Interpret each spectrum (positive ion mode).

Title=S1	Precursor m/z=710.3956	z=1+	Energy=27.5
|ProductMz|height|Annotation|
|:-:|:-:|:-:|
|55.055|253|C4H7+|
|57.034|104|C3H5O+|
|67.055|576|C5H7+|
|69.071|223|C5H9+|
|79.055|344|C6H7+|
|81.034|100|C5H5O+|
|81.071|608|C6H9+|
|83.086|147|C6H11+|
|85.029|168|C4H5O2+|
|91.055|403|C7H7+|
|93.070|417|C7H9+|
|95.086|367|C7H11+|
|97.029|91|C5H5O2+|
|97.065|153|C6H9O+|
|97.102|103|C7H13+|
|105.070|303|C8H9+|
|107.086|342|C8H11+|
|109.065|93|C7H9O+|
|109.102|268|C8H13+|
|119.086|233|C9H11+|
|121.102|201|C9H13+|
|131.086|97|C10H11+|
|133.101|201|C10H13+|
|135.117|143|C10H15+|
|145.101|111|C11H13+|
|147.044|94|C9H7O2+|
|147.117|180|C11H15+|
|149.133|146|C11H17+|
|159.117|129|C12H15+|
|161.132|117|C12H17+|
|229.144|192|C12H21O4+|
|259.206|166|C18H27O+|
|269.175|165|C15H25O4+|
|277.216|267|C18H29O2+|
|351.253|999|C21H35O4+|
|513.306|149|C27H45O9+|
Interpretation: Ion C33H60NO15+, likely [M+NH4]+ of C33H56O15; structure open.

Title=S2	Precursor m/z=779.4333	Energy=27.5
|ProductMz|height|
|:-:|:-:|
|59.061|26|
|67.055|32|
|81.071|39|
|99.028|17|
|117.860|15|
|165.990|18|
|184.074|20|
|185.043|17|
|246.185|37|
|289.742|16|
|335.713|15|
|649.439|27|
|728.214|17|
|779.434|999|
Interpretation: Not annotated.

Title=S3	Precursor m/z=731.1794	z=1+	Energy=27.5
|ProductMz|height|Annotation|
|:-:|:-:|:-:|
|89.039|23||
|117.034|22||
|135.044|40|C8H7O2+|
|145.028|29||
|163.039|252|C9H7O3+|
|164.042|26||
|215.053|40|C7H12NaO6+|
|377.084|999|C16H18NaO9+|
|378.088|27||
|731.177|87|C32H36NaO18+ (precursor)|
Interpretation: The ion is C32H36NaO18+. Class: Organooxygen compounds.

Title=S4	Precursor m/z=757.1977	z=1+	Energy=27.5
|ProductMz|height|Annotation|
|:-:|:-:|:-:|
|81.034|44|C5H5O+|
|89.039|74|C7H5+|
|117.034|209|C8H5O+|
|135.044|23||
|137.024|34||
|145.029|529|C9H5O2+|
|149.060|60|C9H9O2+|
|163.039|28||
|165.019|45|C8H5O4+|
|177.055|999|C10H9O3+|
|283.059|20||
|287.055|30||
|297.076|40|C17H13O5+|
|299.055|273|C16H11O6+|
|311.055|50|C17H11O6+|
|313.070|47||
|321.099|41||
|323.054|20||
|325.071|116|C18H13O6+|
|329.065|123|C17H13O7+|
|337.071|143|C19H13O6+|
|339.106|40||
|341.066|25||
|353.066|144|C19H13O7+|
|365.066|133|C20H13O7+|
|383.076|192|C20H15O8+|
|401.086|54|C20H17O9+|
|595.213|21||
|637.155|88|C32H29O14+|
|667.165|29||
|691.165|87||
|721.177|136|C36H33O16+ (loss of 2 H2O)|
|739.186|76|C36H35O17+ (loss of H2O)|
Interpretation: Ion C36H37O18+, likely [M+H]+ of C36H36O18; structure open.

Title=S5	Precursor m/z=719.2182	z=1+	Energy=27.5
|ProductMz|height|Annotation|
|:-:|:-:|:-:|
|209.081|25||
|270.052|93||
|287.055|40|C15H11O6+|
|301.034|28||
|302.042|29||
|315.050|365|C16H11O7+|
|316.057|45||
|331.081|999|C17H15O7+|
|332.085|23||
|557.166|153|C28H29O12+|
Interpretation: Tentative composition C34H39O17+.

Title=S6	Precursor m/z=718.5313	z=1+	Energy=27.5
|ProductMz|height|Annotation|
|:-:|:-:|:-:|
|55.055|34||
|57.071|328|C4H9+|
|67.055|28||
|69.071|21||
|71.086|219|C5H11+|
|73.066|85|C4H9O+|
|81.070|27||
|85.102|204|C6H13+|
|87.045|120|C4H7O2+|
|89.060|999|C4H9O2+|
|91.055|22||
|93.070|23||
|97.102|36||
|99.118|46|C7H15+|
|107.071|20||
|117.091|84|C6H13O2+|
|130.087|21||
|131.070|45|C6H11O3+|
|133.086|525|C6H13O3+|
|155.179|43|C11H23+|
|175.097|20||
|177.112|196|C8H17O4+|
|199.206|43|C13H27O+|
|221.138|34||
|243.232|64|C15H31O2+|
|283.176|22||
|287.257|30||
Interpretation: Ion C35H76NO13+, likely [M+NH4]+ of C35H72O13; structure open. Class: Organooxygen compounds.
Candidates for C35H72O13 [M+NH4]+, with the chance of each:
- CCCCCCCCCCCOCCOCCOCCOCCOCCOCCOCCOCCOCCOCCOCCOCCO: 48%
- other: 52%

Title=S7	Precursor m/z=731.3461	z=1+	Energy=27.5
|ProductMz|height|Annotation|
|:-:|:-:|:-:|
|67.055|13|C5H7+|
|69.034|9|C4H5O+|
|70.066|10||
|79.055|10|C6H7+|
|81.034|12|C5H5O+|
|81.071|17|C6H9+|
|85.029|15|C4H5O2+|
|91.055|17|C7H7+|
|93.071|9|C7H9+|
|95.086|13|C7H11+|
|105.071|12|C8H9+|
|107.086|9|C8H11+|
|109.029|17|C6H5O2+|
|109.102|10|C8H13+|
|119.050|9|C8H7O+|
|119.086|9|C9H11+|
|127.039|10|C6H7O3+|
|147.045|9|C9H7O2+|
|167.071|10|C9H11O3+|
|177.055|12|C10H9O3+|
|185.042|13|C6H10NaO5+|
|203.054|17|C6H12NaO6+|
|207.066|11|C11H11O4+|
|259.079|21|C9H16NaO7+|
|347.096|13|C12H20NaO10+|
|365.106|33|C12H22NaO11+|
|407.238|20||
|421.133|14|C15H26NaO12+|
|457.205|45|C20H34NaO10+|
|471.221|51|C21H36NaO10+|
|487.217|13||
|569.293|146|C27H46NaO11+|
|619.256|9||
|633.275|25||
|641.314|10|C30H50NaO13+ (loss of C3H6O3)|
|731.347|999|C33H56NaO16+ (precursor)|
Interpretation: Ion C33H56NaO16+, likely [M+Na]+ of C33H56O16; structure open.

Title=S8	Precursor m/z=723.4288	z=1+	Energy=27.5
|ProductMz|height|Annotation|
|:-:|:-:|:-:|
|55.055|13|C4H7+|
|57.034|16|C3H5O+|
|57.071|31|C4H9+|
|59.061|9||
|61.029|28|C2H5O2+|
|67.055|26|C5H7+|
|69.034|32|C4H5O+|
|71.086|25|C5H11+|
|73.029|30|C3H5O2+|
|79.055|14|C6H7+|
|81.034|16|C5H5O+|
|81.070|29|C6H9+|
|83.086|13|C6H11+|
|85.029|26|C4H5O2+|
|91.040|19|C3H7O3+|
|91.055|13|C7H7+|
|93.071|31|C7H9+|
|95.086|44|C7H11+|
|97.029|29|C5H5O2+|
|101.024|15|C4H5O3+|
|107.086|20|C8H11+|
|109.102|15|C8H13+|
|119.086|9|C9H11+|
|127.040|15|C6H7O3+|
|135.117|35|C10H15+|
|145.102|15|C11H13+|
|163.112|36|C11H15O+|
|181.123|9|C11H17O2+|
|219.099|12|C11H16NaO3+|
|227.128|22|C12H19O4+|
|243.085|25|C9H16NaO6+|
|249.110|83|C12H18NaO4+|
|305.137|16|C15H22NaO5+|
|467.190|105|C21H32NaO10+|
|497.311|41||
|723.429|999|C37H64NaO12+ (precursor)|
Interpretation: Ion C37H64NaO12+, likely [M+Na]+ of C37H64O12; structure open.

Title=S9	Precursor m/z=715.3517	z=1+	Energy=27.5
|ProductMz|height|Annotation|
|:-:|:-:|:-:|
|67.055|10|C5H7+|
|69.034|7|C4H5O+|
|70.066|6||
|79.055|6|C6H7+|
|81.071|8|C6H9+|
|85.029|8|C4H5O2+|
|91.055|11|C7H7+|
|93.070|8|C7H9+|
|105.070|8|C8H9+|
|107.086|7|C8H11+|
|185.042|24|C6H10NaO5+|
|201.037|23|C6H10NaO6+|
|203.053|21|C6H12NaO6+|
|257.064|8|C9H14NaO7+|
|259.078|22|C9H16NaO7+|
|317.085|14|C11H18NaO9+|
|319.101|16|C11H20NaO9+|
|331.100|22|C12H20NaO9+|
|347.096|41|C12H20NaO10+|
|363.090|16|C12H20NaO11+|
|365.105|39|C12H22NaO11+|
|391.246|9|C21H36NaO5+|
|415.196|10|C20H31O9+|
|421.133|28|C15H26NaO12+|
|483.221|29|C22H36NaO10+|
|493.153|37|C18H30NaO14+|
|507.169|9|C19H32NaO14+|
|521.187|10||
|535.205|7||
|553.299|131|C27H46NaO10+|
|563.233|8||
|577.248|13||
|617.282|11|C29H45O14+ (loss of C4H11NaO)|
|625.323|18|C32H49O12+ (loss of CH7NaO3)|
|645.272|8||
|715.351|999|C33H56NaO15+ (precursor)|
Interpretation: Ion C33H56NaO15+, likely [M+Na]+ of C33H56O15; structure open.

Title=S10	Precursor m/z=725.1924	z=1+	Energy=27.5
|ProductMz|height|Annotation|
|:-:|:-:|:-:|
|85.029|36||
|270.052|74||
|287.055|34||
|301.034|21||
|302.042|24||
|315.050|298|C16H11O7+|
|316.057|40||
|331.081|999|C17H15O7+|
|332.085|22||
Interpretation: The ion is C32H37O19+.
Candidates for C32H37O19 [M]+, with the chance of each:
- COc1cc(-c2[o+]c3cc(O)cc(O)c3cc2OC2OC(COC(=O)CC(=O)O)C(O)C(O)C2OC2OC(C)C(O)C(O)C2O)cc(OC)c1O (in silico): 11%
- COc1cc(-c2[o+]c3cc(O)cc(O)c3cc2OC2OC(COC3OC(C)C(OC(=O)CC(=O)O)C(O)C3O)C(O)C(O)C2O)cc(OC)c1O: 4%
- other: 85%

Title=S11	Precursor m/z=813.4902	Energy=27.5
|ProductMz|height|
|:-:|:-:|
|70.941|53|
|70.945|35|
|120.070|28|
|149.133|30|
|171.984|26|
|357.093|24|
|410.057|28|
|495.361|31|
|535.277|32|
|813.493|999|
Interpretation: No confident match or formula.

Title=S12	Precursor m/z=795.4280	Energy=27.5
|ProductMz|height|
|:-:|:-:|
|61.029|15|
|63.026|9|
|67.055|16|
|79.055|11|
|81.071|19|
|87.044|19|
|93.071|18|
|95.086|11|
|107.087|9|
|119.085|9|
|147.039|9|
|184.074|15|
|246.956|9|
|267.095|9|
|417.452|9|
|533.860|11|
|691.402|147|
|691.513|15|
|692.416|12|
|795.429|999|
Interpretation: Unassigned.

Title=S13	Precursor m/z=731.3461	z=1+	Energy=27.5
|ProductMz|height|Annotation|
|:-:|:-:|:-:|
|67.055|13|C5H7+|
|69.034|9|C4H5O+|
|70.066|10||
|79.055|10|C6H7+|
|81.034|12|C5H5O+|
|81.071|17|C6H9+|
|85.029|15|C4H5O2+|
|91.055|17|C7H7+|
|93.071|9|C7H9+|
|95.086|13|C7H11+|
|105.071|12|C8H9+|
|107.086|9|C8H11+|
|109.029|17|C6H5O2+|
|109.102|10|C8H13+|
|119.050|9|C8H7O+|
|119.086|9|C9H11+|
|127.039|10|C6H7O3+|
|147.045|9|C9H7O2+|
|167.071|10|C9H11O3+|
|177.055|12|C10H9O3+|
|185.042|13|C6H10NaO5+|
|203.054|17|C6H12NaO6+|
|207.066|11|C11H11O4+|
|259.079|21|C9H16NaO7+|
|347.096|13|C12H20NaO10+|
|365.106|33|C12H22NaO11+|
|407.238|20||
|421.133|14|C15H26NaO12+|
|457.205|45|C20H34NaO10+|
|471.221|51|C21H36NaO10+|
|487.217|13||
|569.293|146|C27H46NaO11+|
|619.256|9||
|633.275|25||
|641.314|10|C30H50NaO13+ (loss of C3H6O3)|
|731.347|999|C33H56NaO16+ (precursor)|
Interpretation: Ion C33H56NaO16+, likely [M+Na]+ of C33H56O16; structure open.

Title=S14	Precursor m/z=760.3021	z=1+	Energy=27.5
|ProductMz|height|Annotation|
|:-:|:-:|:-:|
|70.066|46||
|79.055|39|C6H7+|
|81.034|111|C5H5O+|
|85.029|88|C4H5O2+|
|91.055|33||
|97.029|35|C5H5O2+|
|103.055|40||
|107.050|103|C7H7O+|
|115.055|81|C9H7+|
|117.070|177|C9H9+|
|123.044|30|C7H7O2+|
|145.065|391|C10H9O+|
|155.060|75||
|156.057|73||
|159.081|56|C11H11O+|
|161.060|35|C10H9O2+|
|167.071|423|C9H11O3+|
|173.060|701|C11H9O2+|
|187.075|71|C12H11O2+|
|190.063|393|C11H10O3+•|
|191.070|30||
|202.063|50||
|203.070|79|C12H11O3+|
|205.086|999|C12H13O3+|
|207.066|35||
|217.086|465|C13H13O3+|
|219.101|32|C13H15O3+|
|235.097|313|C13H15O4+|
|247.097|83|C14H15O4+|
|265.107|522|C14H17O5+|
|315.086|51|C17H15O6+|
|330.111|84||
|331.117|35||
|351.124|38||
|383.149|109|C22H23O6+|
|401.160|168|C22H25O7+|
Interpretation: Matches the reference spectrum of Eleutheroside E. Formula C34H46O18, ion [M+NH4]+, structure COc1cc(C2OCC3C(c4cc(OC)c(OC5OC(CO)C(O)C(O)C5O)c(OC)c4)OCC23)cc(OC)c1OC1OC(CO)C(O)C(O)C1O. Isomers are not excluded. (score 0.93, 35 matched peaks).

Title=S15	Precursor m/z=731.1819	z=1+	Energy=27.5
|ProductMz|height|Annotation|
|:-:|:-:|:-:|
|65.040|26||
|81.034|51|C5H5O+|
|85.029|29||
|108.021|25||
|109.029|26||
|111.044|23||
|121.029|25||
|137.024|47|C7H5O3+|
|151.039|999|C8H7O3+|
|165.018|55|C8H5O4+|
|169.050|33||
|179.034|22||
|183.029|20||
|283.060|25||
|287.055|38||
|295.084|45||
|297.075|46|C17H13O5+|
|299.055|313|C16H11O6+|
|300.061|35||
|309.076|20||
|311.055|53|C17H11O6+|
|313.065|41||
|325.071|137|C18H13O6+|
|329.066|165|C17H13O7+|
|337.071|166|C19H13O6+|
|341.067|35||
|353.066|188|C19H13O7+|
|365.066|160|C20H13O7+|
|383.076|239|C20H15O8+|
|401.087|40|C20H17O9+|
|611.140|74|C30H27O14+|
|641.151|34||
|665.150|105|C33H29O15+ (loss of CH6O3)|
|695.161|219|C34H31O16+ (loss of 2 H2O)|
|713.172|99|C34H33O17+ (loss of H2O)|
Interpretation: Tentative composition C34H35O18+.

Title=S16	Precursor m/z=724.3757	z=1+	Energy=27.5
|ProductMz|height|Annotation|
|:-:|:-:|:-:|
|55.019|66|C3H3O+|
|55.055|124|C4H7+|
|57.034|87|C3H5O+|
|61.029|68|C2H5O2+|
|67.055|383|C5H7+|
|69.071|118|C5H9+|
|71.050|66|C4H7O+|
|79.055|219|C6H7+|
|81.034|85|C5H5O+|
|81.071|389|C6H9+|
|83.050|69|C5H7O+|
|83.086|65|C6H11+|
|85.029|103|C4H5O2+|
|91.055|318|C7H7+|
|93.071|261|C7H9+|
|95.050|75|C6H7O+|
|95.086|152|C7H11+|
|97.029|59|C5H5O2+|
|105.070|299|C8H9+|
|107.050|61|C7H7O+|
|107.086|318|C8H11+|
|109.065|79|C7H9O+|
|109.102|383|C8H13+|
|119.086|83|C9H11+|
|123.117|78|C9H15+|
|131.086|101|C10H11+|
|133.101|472|C10H13+|
|135.081|58|C9H11O+|
|149.096|60|C10H13O+|
|151.112|212|C10H15O+|
|253.144|733|C14H21O4+|
|271.154|81|C14H23O5+|
|273.185|126|C18H25O2+|
|291.196|123|C18H27O3+|
|347.223|66|C21H31O4+|
|365.233|999|C21H33O5+|
Interpretation: Ion C33H58NO16+, likely [M+NH4]+ of C33H54O16; structure open.

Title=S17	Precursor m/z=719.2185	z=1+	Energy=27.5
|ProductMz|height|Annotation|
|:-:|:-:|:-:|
|85.029|25||
|91.055|27||
|106.042|23||
|121.065|31||
|149.060|65|C9H9O2+|
|153.018|70|C7H5O4+|
|153.091|23||
|167.070|43|C9H11O3+|
|177.055|76|C10H9O3+|
|179.070|20||
|181.086|54|C10H13O3+|
|182.094|21||
|191.070|20||
|209.081|322|C11H13O4+|
|210.089|63||
|241.050|44|C14H9O4+|
|242.058|26||
|258.053|37||
|270.052|131|C15H10O5+•|
|286.047|31||
|287.055|57|C15H11O6+|
|301.034|29||
|302.042|42||
|315.050|483|C16H11O7+|
|316.057|61||
|329.066|225|C17H13O7+|
|331.081|999|C17H15O7+|
|332.085|23||
Interpretation: Tentative composition C34H39O17+.

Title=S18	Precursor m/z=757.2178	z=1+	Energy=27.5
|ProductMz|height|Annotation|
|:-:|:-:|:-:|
|85.029|35|C4H5O2+|
|121.029|56|C7H5O2+|
|163.039|40|C9H7O3+|
|165.018|70|C8H5O4+|
|237.028|25||
|267.066|82|C16H11O4+|
|271.060|71|C15H11O5+|
|281.081|82|C17H13O4+|
|283.060|999|C16H11O5+|
|284.067|70||
|295.060|120|C17H11O5+|
|297.075|27||
|305.081|28|C19H13O4+|
|309.076|233|C18H13O5+|
|313.071|687|C17H13O6+|
|317.091|28||
|321.076|33|C19H13O5+|
|323.091|161|C19H15O5+|
|333.075|39||
|337.071|340|C19H13O6+|
|349.071|114|C20H13O6+|
|351.085|38||
|359.101|38||
|361.070|109|C21H13O6+|
|367.081|65|C20H15O7+|
|379.081|193|C21H15O7+|
|397.092|114|C21H17O8+|
|415.103|91|C21H19O9+|
|445.113|85|C22H21O10+|
|475.124|217|C23H23O11+|
|499.123|142|C25H23O11+|
|529.134|195|C26H25O12+|
|541.133|76||
|559.145|148|C27H27O13+|
|577.155|288|C27H29O14+|
|595.166|50|C27H31O15+|
Interpretation: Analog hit: Saponarin | O=c1cc(-c2ccc(O)cc2)oc2cc(OC3OC(CO)C(O)C(O)C3O)c(C3OC(CO)C(O)C(O)C3O)c(O)c12 | [M+H]+ | delta +162.0528 | +C6H10O5. Ion C33H41O20+, neutral C33H40O20. Reads as a hexose added (glycoside).

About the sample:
Source given for the study: Phyllostachys edulis
Acquired on: Q Exactive
Title: Reference metabolome of Phyllostachys edulis, several tissues, redundant spectra removed
